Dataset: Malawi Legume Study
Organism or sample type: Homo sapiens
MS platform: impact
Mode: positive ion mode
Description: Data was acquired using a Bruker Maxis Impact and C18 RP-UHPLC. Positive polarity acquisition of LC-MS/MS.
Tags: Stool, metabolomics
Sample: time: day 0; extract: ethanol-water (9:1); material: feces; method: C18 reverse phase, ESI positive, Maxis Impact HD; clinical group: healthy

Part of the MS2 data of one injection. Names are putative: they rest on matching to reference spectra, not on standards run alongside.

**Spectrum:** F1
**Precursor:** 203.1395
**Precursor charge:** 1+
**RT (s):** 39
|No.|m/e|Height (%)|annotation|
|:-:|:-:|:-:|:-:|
|1|84.961|21||
|2|86.097|23|C5H12N+|
|3|97.995|6||
|4|114.969|6||
|5|125.962|11||
|6|132.103|100|C6H14NO2+ (loss of C3H5NO)|
|7|139.967|13||
|8|142.965|8||
|9|157.133|20|C8H17N2O+ (loss of CH2O2)|
|10|160.959|9||
|11|166.094|8||
|12|178.968|11||
|13|181.058|11||
|14|181.102|6||
|15|182.035|9||
|16|184.006|6||
|17|185.064|9||
|18|185.126|14||
|19|186.082|12||
|20|191.017|6||
|21|203.139|76|C9H19N2O3+ (precursor)|
$$$$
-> Ion C9H19N2O3+, likely [M+H]+ of C9H18N2O3; structure open. Likely class: Carboxylic acids and derivatives. Estimated probability 0.93.
Possible structures for C9H18N2O3 [M+H]+ (probability): Ala-Leu, CC(C)CC(NC(=O)C(C)N)C(=O)O 0.34 | Ala-Ile, CCC(C)C(NC(=O)C(C)N)C(=O)O 0.14 | other 0.52

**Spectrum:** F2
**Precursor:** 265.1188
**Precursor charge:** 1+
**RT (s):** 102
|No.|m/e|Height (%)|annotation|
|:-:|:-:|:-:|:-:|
|1|84.043|5||
|2|85.049|3||
|3|91.054|7|C7H7+ benzyl/tropylium|
|4|98.970|2||
|5|101.059|3||
|6|120.064|2||
|7|120.081|7|C8H10N+|
|8|121.084|6||
|9|129.066|11|C5H9N2O2+|
|10|130.049|100|C5H8NO3+ from *C(CCC(N)=O)C(=O)O|
|11|131.052|11||
|12|136.078|10||
|13|147.078|10||
|14|148.069|5||
|15|181.017|3||
|16|190.954|2||
|17|199.001|2||
|18|213.991|3||
|19|215.137|4||
|20|219.112|4|C12H15N2O2+ (loss of CH2O2)|
|21|220.093|4||
|22|243.005|2||
|23|247.115|6||
|24|248.034|2||
|25|248.089|7||
|26|252.022|2||
|27|254.021|2||
|28|254.114|3||
|29|265.120|14|C13H17N2O4+ (precursor)|
$$$$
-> C13H16N2O4, seen as [M+H]+; assigned to Phenylacetylglutamine, NC(=O)CCC(NC(=O)Cc1ccccc1)C(=O)O. Likely class: Carboxylic acids and derivatives. Estimated probability 0.92.
Possible structures for C13H16N2O4 [M+H]+ (probability): Phenylacetylglutamine, NC(=O)CCC(NC(=O)Cc1ccccc1)C(=O)O 0.92 | other 0.08

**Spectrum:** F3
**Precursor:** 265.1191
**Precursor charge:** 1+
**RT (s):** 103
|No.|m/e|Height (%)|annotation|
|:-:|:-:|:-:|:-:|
|1|83.062|3||
|2|84.044|12|C4H6NO+|
|3|85.026|2||
|4|85.046|3||
|5|91.054|14|C7H7+ benzyl/tropylium|
|6|101.073|5||
|7|120.079|5||
|8|129.066|22|C5H9N2O2+|
|9|130.050|100|C5H8NO3+ from *C(CCC(N)=O)C(=O)O|
|10|131.053|8||
|11|136.077|16||
|12|147.077|18|C5H11N2O3+ from *NC(CCC(N)=O)C(=O)O|
|13|148.066|2||
|14|148.081|3||
|15|156.941|2||
|16|209.118|2||
|17|219.110|3||
|18|220.025|2||
|19|241.056|2||
|20|247.107|5|C13H15N2O3+ (loss of H2O)|
|21|248.086|11||
|22|249.094|5||
|23|265.119|23||
$$$$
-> Phenylacetylglutamine, C13H16N2O4, [M+H]+, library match (level 2). SMILES NC(=O)CCC(NC(=O)Cc1ccccc1)C(=O)O A positional isomer or stereoisomer could give the same spectrum. Compound class: Organic acids and derivatives > Carboxylic acids and derivatives.

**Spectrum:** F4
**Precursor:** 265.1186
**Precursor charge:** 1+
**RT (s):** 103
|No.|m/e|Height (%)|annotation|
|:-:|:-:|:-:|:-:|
|1|83.059|3||
|2|84.043|9||
|3|91.054|7|C7H7+ benzyl/tropylium|
|4|101.073|5||
|5|129.065|10|C5H9N2O2+|
|6|130.050|100|C5H8NO3+ from *C(CCC(N)=O)C(=O)O|
|7|131.054|4||
|8|136.076|13|C8H10NO+ from *NC(=O)Cc1ccccc1|
|9|147.076|10|C5H11N2O3+ from *NC(CCC(N)=O)C(=O)O|
|10|148.062|2||
|11|247.107|7|C13H15N2O3+ (loss of H2O)|
|12|248.092|9|C13H14NO4+ (loss of NH3)|
|13|249.095|2||
|14|265.118|18|C13H17N2O4+ (precursor)|
$$$$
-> Putatively Phenylacetylglutamine (C13H16N2O4, [M+H]+): NC(=O)CCC(NC(=O)Cc1ccccc1)C(=O)O. Compound class: Organic acids and derivatives > Carboxylic acids and derivatives.

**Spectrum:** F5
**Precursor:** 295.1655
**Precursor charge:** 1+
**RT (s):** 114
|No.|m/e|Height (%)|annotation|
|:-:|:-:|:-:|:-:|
|1|84.041|6||
|2|91.055|11|C7H7+|
|3|128.111|8||
|4|129.107|6||
|5|130.079|4||
|6|136.076|100|C8H10NO+|
|7|137.052|6||
|8|137.077|12||
|9|163.064|7||
|10|167.068|9||
|11|188.995|5||
|12|223.143|6||
|13|224.035|8||
|14|226.994|4||
|15|241.084|7||
|16|241.954|6||
|17|250.058|8||
|18|257.241|5||
|19|268.904|5||
|20|278.071|6||
|21|282.972|5||
|22|291.005|4||
|23|293.136|4||
|24|295.167|29|C15H23N2O4+ (precursor)|
$$$$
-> Ion C15H23N2O4+, likely [M+H]+ of C15H22N2O4; structure open. Likely class: Carboxylic acids and derivatives. Estimated probability 0.95.

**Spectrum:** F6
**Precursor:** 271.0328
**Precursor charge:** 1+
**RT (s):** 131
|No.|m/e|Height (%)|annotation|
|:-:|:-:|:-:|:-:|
|1|86.096|12||
|2|97.029|6|C5H5O2+|
|3|108.042|26|C4H4N4+•|
|4|116.024|12||
|5|120.037|6||
|6|156.012|100|C6H6NO2S+ from *S(=O)(=O)c1ccc(N)cc1|
|7|157.011|8||
|8|158.009|7|C6H8NS2+|
|9|166.084|7||
|10|169.134|6||
|11|185.050|6|C6H9N4OS+ (loss of C3H2OS)|
|12|206.949|5||
|13|214.867|6||
|14|224.018|5||
|15|226.974|7||
|16|228.166|8||
|17|236.030|6||
|18|238.034|6||
|19|245.941|8||
|20|246.892|7||
|21|247.953|6||
|22|252.969|6||
|23|253.101|6||
|24|254.232|5||
|25|255.008|7||
|26|267.040|6||
|27|268.337|9||
|28|269.174|6||
|29|271.032|31|C9H11N4O2S2+ (precursor)|
$$$$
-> C9H10N4O2S2, seen as [M+H]+; assigned to sulfamethizole, Cc1nnc(NS(=O)(=O)c2ccc(N)cc2)s1. Likely class: Benzene and substituted derivatives. Estimated probability 1.00.
Possible structures for C9H10N4O2S2 [M+H]+ (probability): sulfamethizole, Cc1nnc(NS(=O)(=O)c2ccc(N)cc2)s1 1.00 | other 0.00

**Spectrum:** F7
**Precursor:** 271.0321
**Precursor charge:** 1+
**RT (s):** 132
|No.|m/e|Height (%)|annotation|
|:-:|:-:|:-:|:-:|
|1|92.048|10||
|2|108.044|21|C6H6NO+|
|3|116.028|6|C3H6N3S+|
|4|156.011|100|C6H6NO2S+ from *S(=O)(=O)c1ccc(N)cc1|
|5|157.014|6||
|6|158.009|2|C6H8NS2+|
|7|271.032|52|C9H11N4O2S2+ (precursor)|
$$$$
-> Level 2: sulfamethizole | C9H10N4O2S2 | [M+H]+ | Cc1nnc(NS(=O)(=O)c2ccc(N)cc2)s1 A positional isomer or stereoisomer could give the same spectrum. Belongs to Benzenoids / Benzene and substituted derivatives.

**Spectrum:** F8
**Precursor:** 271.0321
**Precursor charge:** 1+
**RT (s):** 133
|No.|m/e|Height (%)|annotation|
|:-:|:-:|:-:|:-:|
|1|92.049|12|C6H6N+ from *c1ccc(N)cc1|
|2|108.044|20|C6H6NO+|
|3|116.026|6||
|4|156.011|100|C6H6NO2S+ from *S(=O)(=O)c1ccc(N)cc1|
|5|157.014|9||
|6|158.008|4||
|7|271.031|49|C9H11N4O2S2+ (precursor)|
$$$$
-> sulfamethizole, C9H10N4O2S2, [M+H]+, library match (level 2). SMILES Cc1nnc(NS(=O)(=O)c2ccc(N)cc2)s1. Class: Benzenoids / Benzene and substituted derivatives.

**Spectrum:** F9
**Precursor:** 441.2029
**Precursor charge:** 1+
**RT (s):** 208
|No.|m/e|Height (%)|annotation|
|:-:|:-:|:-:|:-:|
|1|117.035|3||
|2|130.999|2||
|3|145.029|10|C9H5O2+|
|4|177.055|100|C10H9O3+|
|5|178.056|4||
|6|265.155|37|C14H21N2O3+|
|7|266.160|4||
|8|267.168|2||
|9|291.132|5||
|10|330.920|3||
|11|441.202|43|C24H29N2O6+ (precursor)|
$$$$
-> Formula C24H28N2O6, ion [M+H]+. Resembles Diferuloyl putrescine (COc1cc(C=CC(=O)NCCCCNC(=O)C=Cc2ccc(O)c(OC)c2)ccc1O) but not peak for peak; possibly an isomer. (Phenols)

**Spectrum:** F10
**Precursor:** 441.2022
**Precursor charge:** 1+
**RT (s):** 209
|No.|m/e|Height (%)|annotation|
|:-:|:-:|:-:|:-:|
|1|89.105|4||
|2|117.031|3||
|3|145.028|18|C9H5O2+|
|4|146.036|3||
|5|149.062|8||
|6|177.024|6||
|7|177.055|100|C10H9O3+|
|8|178.060|7||
|9|254.810|2||
|10|265.082|3||
|11|265.156|65|C14H21N2O3+|
|12|266.158|10||
|13|291.133|5||
|14|321.019|2||
|15|367.169|2||
|16|441.206|39|C24H29N2O6+ (precursor)|
$$$$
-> Tentative: Diferuloyl putrescine (C24H28N2O6, [M+H]+), COc1cc(C=CC(=O)NCCCCNC(=O)C=Cc2ccc(O)c(OC)c2)ccc1O, or a close isomer. (Phenols)

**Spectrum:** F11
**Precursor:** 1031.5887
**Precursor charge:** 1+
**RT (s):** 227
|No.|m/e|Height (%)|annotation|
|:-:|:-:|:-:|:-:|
|1|99.876|2||
|2|185.093|2||
|3|199.150|2||
|4|208.063|5|C7H14NO4S+|
|5|213.163|3||
|6|215.185|3||
|7|227.143|6|C16H19O+|
|8|319.242|10||
|9|337.254|23||
|10|338.257|6||
|11|352.161|2||
|12|355.269|3||
|13|408.213|2||
|14|462.197|3||
|15|462.266|100||
|16|463.269|30||
|17|464.273|9||
|18|465.268|3||
|19|480.274|25||
|20|481.283|14||
|21|498.285|19||
|22|499.286|7||
|23|500.288|3||
|24|516.299|13||
|25|517.299|5||
|26|518.303|3||
|27|538.270|2||
|28|554.243|3||
|29|560.261|5||
|30|1031.586|33|C52H91N2O14S2+ (precursor)|
$$$$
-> Composition C52H91N2O14S2+; not identified further. Likely class: Steroids and steroid derivatives. Estimated probability 1.00.
Possible structures for C26H45NO7S [2M+H]+ (probability): Taurocholic acid, CC(CCC(=O)NCCS(=O)(=O)O)C1CCC2C3C(O)CC4CC(O)CCC4(C)C3CC(O)C12C 0.30 | CC1CC(O)CC2CC(O)C3C(CC(O)C4(C)C(C(C)CCC(=O)NCCS(=O)(=O)O)CCC34)C12 0.03 | other 0.67

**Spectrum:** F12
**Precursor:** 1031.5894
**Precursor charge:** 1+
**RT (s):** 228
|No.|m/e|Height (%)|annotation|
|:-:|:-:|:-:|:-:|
|1|126.020|4||
|2|199.150|7||
|3|208.064|8|C7H14NO4S+|
|4|211.148|3||
|5|222.079|3||
|6|226.165|4||
|7|227.145|11||
|8|227.174|3|C12H23N2O2+|
|9|234.082|3||
|10|241.193|4||
|11|253.202|3||
|12|255.174|3||
|13|260.096|3||
|14|293.220|4||
|15|319.207|3||
|16|319.241|8||
|17|320.248|3||
|18|337.255|44||
|19|338.258|5||
|20|462.198|8||
|21|462.267|100|C26H40NO4S+|
|22|463.274|32||
|23|464.265|9||
|24|480.230|3||
|25|480.278|51||
|26|481.288|13||
|27|482.280|6||
|28|498.294|22||
|29|499.286|3||
|30|516.297|19||
|31|518.304|3||
|32|554.245|9||
|33|555.250|5||
|34|560.265|7||
|35|796.617|3||
|36|1031.584|51|C52H91N2O14S2+ (precursor)|
$$$$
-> C26H45NO7S, [2M+H]+: Taurocholic acid or an isomer (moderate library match). CC(CCC(=O)NCCS(=O)(=O)O)C1CCC2C3C(O)CC4CC(O)CCC4(C)C3CC(O)C12C The spectrum does not separate it from CC(CCC(=O)NCCS(=O)(=O)O)C1C(O)CC2C3C(O)CC4CC(O)CCC4(C)C3CCC21C. (Lipids and lipid-like molecules > Steroids and steroid derivatives)
